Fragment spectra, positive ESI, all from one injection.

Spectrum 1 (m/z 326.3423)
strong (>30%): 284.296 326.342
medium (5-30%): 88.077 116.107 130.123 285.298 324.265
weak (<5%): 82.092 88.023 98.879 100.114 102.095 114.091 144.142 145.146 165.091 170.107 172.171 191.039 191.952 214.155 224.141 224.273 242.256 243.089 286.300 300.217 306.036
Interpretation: The ion is C21H44NO+. Estimated probability 0.92. Elutes at 9.0 min.
Ranked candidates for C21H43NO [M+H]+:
- N-propyloctadecanamide, CCCCCCCCCCCCCCCCCC(=O)NCCC 0.38
- N-propan-2-yloctadecanamide, CCCCCCCCCCCCCCCCCC(=O)NC(C)C 0.04
- none of these 0.58
Peak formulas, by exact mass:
- 88.077: C4H10NO+
- 100.114: C6H14N+
- 114.091: C6H12NO+
- 116.107: C6H14NO+
- 130.123: C7H16NO+
- 172.171: C10H22NO+
- 284.296: C18H38NO+
- 326.342: C21H44NO+ (precursor)

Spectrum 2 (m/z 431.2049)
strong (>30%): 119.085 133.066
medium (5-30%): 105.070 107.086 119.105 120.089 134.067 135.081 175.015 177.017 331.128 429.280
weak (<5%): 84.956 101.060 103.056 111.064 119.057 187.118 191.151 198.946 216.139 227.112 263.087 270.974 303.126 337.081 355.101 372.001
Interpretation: The ion is C24H31O7+. Estimated probability 0.99. Elutes at 6.9 min.
Peak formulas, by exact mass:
- 101.060: C5H9O2+
- 105.070: C8H9+
- 107.086: C8H11+
- 119.085: C9H11+
- 133.066: C9H9O+
- 135.081: C9H11O+
- 177.017: C9H5O4+
- 227.112: C8H19O7+
- 303.126: C17H19O5+

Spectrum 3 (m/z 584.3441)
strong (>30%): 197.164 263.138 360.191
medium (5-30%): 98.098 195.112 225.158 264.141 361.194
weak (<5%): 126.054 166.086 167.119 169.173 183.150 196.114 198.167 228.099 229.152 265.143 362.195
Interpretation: C31H46N5O6+; most likely C31H45N5O6 as [M+H]+. No structure assigned. Estimated probability 0.96. Elutes at 5.5 min.
Peak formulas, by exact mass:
- 98.098: C6H12N+
- 126.054: C6H8NO2+
- 167.119: C9H15N2O+
- 195.112: C10H15N2O2+
- 197.164: C11H21N2O+

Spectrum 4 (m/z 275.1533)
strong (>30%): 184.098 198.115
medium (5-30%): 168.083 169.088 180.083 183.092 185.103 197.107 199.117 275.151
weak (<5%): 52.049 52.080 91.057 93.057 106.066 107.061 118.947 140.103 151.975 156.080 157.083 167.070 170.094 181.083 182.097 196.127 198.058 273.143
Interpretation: C19H19N2+; most likely C19H18N2 as [M+H]+. No structure assigned. Estimated probability 0.94. Elutes at 7.8 min.
Ranked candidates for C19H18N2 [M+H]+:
- PTPD, Cc1ccccc1Nc1ccc(Nc2ccccc2)cc1 0.21
- 4-N-(3-methylphenyl)-1-N-phenylbenzene-1,4-diamine, Cc1cccc(Nc2ccc(Nc3ccccc3)cc2)c1 0.12
- 4-N-(4-methylphenyl)-1-N-phenylbenzene-1,4-diamine, Cc1ccc(Nc2ccc(Nc3ccccc3)cc2)cc1 0.10
- none of these 0.57
Peak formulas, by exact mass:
- 168.083: C12H10N+
- 180.083: C13H10N+
- 182.097: C13H12N+
- 183.092: C12H11N2+
- 197.107: C13H13N2+

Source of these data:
Source: Staphylococcus aureus
Acquired on: maxis
Preparation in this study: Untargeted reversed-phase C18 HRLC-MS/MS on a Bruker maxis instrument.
Medium: RPMI
Dataset: UCSD U01 iARM Preliminary Metabolomics Untargeted RP-C18
Accession: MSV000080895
